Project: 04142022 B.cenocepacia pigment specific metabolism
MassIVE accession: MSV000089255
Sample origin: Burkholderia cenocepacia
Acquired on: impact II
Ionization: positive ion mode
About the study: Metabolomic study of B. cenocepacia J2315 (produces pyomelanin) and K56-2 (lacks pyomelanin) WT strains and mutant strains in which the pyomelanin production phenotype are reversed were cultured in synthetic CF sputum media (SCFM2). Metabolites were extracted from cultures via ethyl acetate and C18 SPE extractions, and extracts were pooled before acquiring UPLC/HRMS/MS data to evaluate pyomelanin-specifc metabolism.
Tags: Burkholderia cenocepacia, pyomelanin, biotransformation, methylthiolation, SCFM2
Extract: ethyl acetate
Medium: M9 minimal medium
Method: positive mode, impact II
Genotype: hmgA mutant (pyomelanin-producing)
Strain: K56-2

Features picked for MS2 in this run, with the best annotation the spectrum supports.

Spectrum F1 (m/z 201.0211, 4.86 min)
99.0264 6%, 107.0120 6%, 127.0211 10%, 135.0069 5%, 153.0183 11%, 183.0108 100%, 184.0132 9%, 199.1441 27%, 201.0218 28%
Likely formula C8H8O4S ([M+H]+, ion C8H9O4S+). Estimated probability 0.99.
Assigned peaks: 201.0218: C8H9O4S+ precursor | 183.0108: C8H7O3S+ (loss of H2O) | 153.0183: C7H5O4+ (loss of CH4S) | 127.0211: C6H7OS+ (loss of C2H2O3) | 99.0264: C5H7S+
Ranked candidates for C8H8O4S [M+H]+: CSc1cc(O)c(C(=O)O)cc1O (in silico): 7% | CSc1ccc(C(=O)O)c(O)c1O (in silico): 3% | CSc1cc(O)c(O)c(C(=O)O)c1 (in silico): 3% | other: 87%

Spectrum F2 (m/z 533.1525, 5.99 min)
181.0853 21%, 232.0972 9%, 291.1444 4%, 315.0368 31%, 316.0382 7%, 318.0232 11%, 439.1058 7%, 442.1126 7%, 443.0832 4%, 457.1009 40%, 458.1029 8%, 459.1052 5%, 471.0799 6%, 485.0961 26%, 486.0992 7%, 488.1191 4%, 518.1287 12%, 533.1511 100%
Formula only (level 4): C22H22F2N8O4S, [M+H]+.
Assigned peaks: 533.1511: C22H23F2N8O4S+ precursor | 518.1287: C21H20F2N8O4S+• | 471.0799: C21H15F2N5O4S+• | 457.1009: C21H17F2N5O3S+• | 443.0832: C18H13F2N8O2S+ (loss of C4H10O2) | 442.1126: C21H18F2N5O2S+ (loss of CH5N3O2) | 439.1058: C19H13F2N8O3+ (loss of C3H10OS)

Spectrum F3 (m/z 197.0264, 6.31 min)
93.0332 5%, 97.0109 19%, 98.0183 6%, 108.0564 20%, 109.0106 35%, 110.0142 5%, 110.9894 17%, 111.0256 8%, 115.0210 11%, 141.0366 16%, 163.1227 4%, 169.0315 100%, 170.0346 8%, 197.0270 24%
Level 4: C9H9O3S+.
Assigned peaks: 197.0270: C9H9O3S+ precursor | 169.0315: C8H9O2S+ (loss of CO) | 141.0366: C7H9OS+ (loss of C2O2) | 115.0210: C5H7OS+ (loss of C4H2O2) | 111.0256: C6H7S+ (loss of C3H2O3) | 110.9894: C5H3OS+ (loss of C4H6O2) | 109.0106: C6H5S+ (loss of C3H4O3) | 108.0564: C7H8O+• | 97.0109: C5H5S+ | 93.0332: C6H5O+

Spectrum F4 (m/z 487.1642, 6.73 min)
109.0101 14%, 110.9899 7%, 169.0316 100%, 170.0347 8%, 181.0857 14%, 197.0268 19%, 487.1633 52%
Formula C21H23FN8O3S ([M+H]+), rings plus double bonds: 14. No structure assigned.
Assigned peaks: 487.1633: C21H24FN8O3S+ precursor | 197.0268: C9H9O3S+ | 109.0101: C6H5S+

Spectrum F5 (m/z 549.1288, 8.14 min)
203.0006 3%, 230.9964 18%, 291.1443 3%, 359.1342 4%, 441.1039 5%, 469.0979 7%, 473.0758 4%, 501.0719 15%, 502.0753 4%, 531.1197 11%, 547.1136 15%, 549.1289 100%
Formula only (level 4): C18H19F3N8O9, [M+H]+.
Assigned peaks: 549.1289: C18H20F3N8O9+ precursor | 531.1197: C18H18F3N8O8+ (loss of H2O) | 501.0719: C16H12F3N8O8+ (loss of C2H8O) | 473.0758: C15H12F3N8O7+ (loss of C3H8O2) | 469.0979: C16H16FN7O9+•

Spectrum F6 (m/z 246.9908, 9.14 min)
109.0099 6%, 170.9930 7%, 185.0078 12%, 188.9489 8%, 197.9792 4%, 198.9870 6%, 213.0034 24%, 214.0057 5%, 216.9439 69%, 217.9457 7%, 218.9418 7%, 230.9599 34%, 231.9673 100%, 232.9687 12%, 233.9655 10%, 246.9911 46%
Level 2: C9H10O2S3 | [M+H]+ | S(C)C1=C(SC)C(=O)C(SC)=CC1=O.
Assigned peaks: 246.9911: C9H11O2S3+ precursor | 231.9673: C8H8O2S3+• | 230.9599: C8H7O2S3+ (loss of CH4) | 216.9439: C7H5O2S3+ (loss of C2H6) | 213.0034: C9H9O2S2+ (loss of H2S) | 188.9489: C6H5OS3+ (loss of C3H6O) | 185.0078: C8H9OS2+ (loss of CH2OS)

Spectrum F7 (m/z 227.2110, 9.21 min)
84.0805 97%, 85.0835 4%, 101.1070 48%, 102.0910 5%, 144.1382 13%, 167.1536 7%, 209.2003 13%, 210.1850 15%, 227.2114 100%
Ion formula C13H27N2O+; adduct and structure open. Estimated probability 1.00.
Assigned peaks: 227.2114: C13H27N2O+ precursor | 210.1850: C13H24NO+ (loss of NH3) | 209.2003: C13H25N2+ (loss of H2O) | 167.1536: C10H19N2+ (loss of C3H8O) | 144.1382: C8H18NO+ (loss of C5H9N) | 102.0910: C5H12NO+ | 101.1070: C5H13N2+ | 84.0805: C5H10N+

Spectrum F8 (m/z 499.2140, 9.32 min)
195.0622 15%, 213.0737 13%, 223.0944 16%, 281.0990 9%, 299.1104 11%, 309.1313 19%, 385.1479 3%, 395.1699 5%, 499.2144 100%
Likely formula C22H36O11 ([M+Na]+, ion C22H36NaO11+). Estimated probability 0.98.
Assigned peaks: 499.2144: C22H36NaO11+ precursor | 395.1699: C20H27O8+ | 385.1479: C18H25O9+ | 309.1313: C16H21O6+ | 299.1104: C14H19O7+ | 281.0990: C12H18NaO6+ | 195.0622: C8H12NaO4+
Ranked candidates for C22H36O11 [M+Na]+: CCOC(=O)CC(C)OC(=O)CC(C)OC(=O)CC(C)OC(=O)CC(C)OC(=O)CC(C)O (in silico): 20% | other: 80%
